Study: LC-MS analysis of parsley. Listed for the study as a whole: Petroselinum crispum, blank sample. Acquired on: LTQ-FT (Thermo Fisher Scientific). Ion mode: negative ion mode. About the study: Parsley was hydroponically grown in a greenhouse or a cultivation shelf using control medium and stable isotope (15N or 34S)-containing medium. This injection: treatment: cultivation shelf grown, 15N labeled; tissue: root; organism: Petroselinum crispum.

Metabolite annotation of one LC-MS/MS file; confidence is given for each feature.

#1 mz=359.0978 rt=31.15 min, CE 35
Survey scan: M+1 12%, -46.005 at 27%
intense (>40%): 313.0943 [C14H17O8-]
-> Ion formula C15H19O10-; adduct and structure open. (p = 0.91)

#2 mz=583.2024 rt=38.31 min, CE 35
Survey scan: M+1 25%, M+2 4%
intense (>40%): 375.1458 [C20H23O7-]	536.8575
moderate (10-40%): 195.0668 [C10H11O4-]
faint (<10%): 327.2237
-> Ion formula C27H35O14-; adduct and structure open. (p = 0.91).
Candidates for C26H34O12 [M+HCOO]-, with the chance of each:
- 0.09 Citrusin A, COc1cc(C=CCO)ccc1OC(CO)C(O)c1ccc(OC2OC(CO)C(O)C(O)C2O)c(OC)c1
- 0.05 Olivil 4'-O-glucoside, COc1cc(C2OCC(O)(Cc3ccc(OC4OC(CO)C(O)C(O)C4O)c(OC)c3)C2CO)ccc1O
- 0.86 not listed

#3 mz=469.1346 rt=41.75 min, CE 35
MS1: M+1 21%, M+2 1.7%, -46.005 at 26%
intense (>40%): 423.1313 [C20H23O10-]
-> Ion formula C21H25O12-; adduct and structure open. (p = 0.96)

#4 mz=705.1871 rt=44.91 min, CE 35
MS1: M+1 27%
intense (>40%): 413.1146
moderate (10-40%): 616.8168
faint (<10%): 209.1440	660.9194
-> Level 4: C28H33F3N4O14 | [M-H]-.

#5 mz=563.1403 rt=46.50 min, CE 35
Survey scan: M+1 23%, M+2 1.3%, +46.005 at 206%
intense (>40%): 269.0462 [C15H9O5-]
moderate (10-40%): 431.1805
-> Ion formula C26H27O14-; adduct and structure open. (p = 0.99).
Candidates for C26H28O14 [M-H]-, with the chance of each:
- 0.13 Apiin, O=c1cc(-c2ccc(O)cc2)oc2cc(OC3OC(CO)C(O)C(O)C3OC3OCC(O)(CO)C3O)cc(O)c12
- 0.04 O=c1cc(-c2ccc(O)cc2)oc2cc(OC3OC(CO)C(OC4OCC(O)(CO)C4O)C(O)C3O)cc(O)c12
- 0.04 O=c1cc(-c2ccc(OC3OC(CO)C(OC4OC(CO)C(O)C4O)C(O)C3O)cc2)oc2cc(O)cc(O)c12
- 0.79 not listed

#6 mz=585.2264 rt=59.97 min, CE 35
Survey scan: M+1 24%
intense (>40%): 255.0560
moderate (10-40%): 227.1060	273.0494	567.1562
faint (<10%): 275.1392 [C13H21F2N2S-]	309.1493
-> Ion C29H32F3N6O2S-; neutral C29H33F3N6O2S, RDBE 15; structure open.
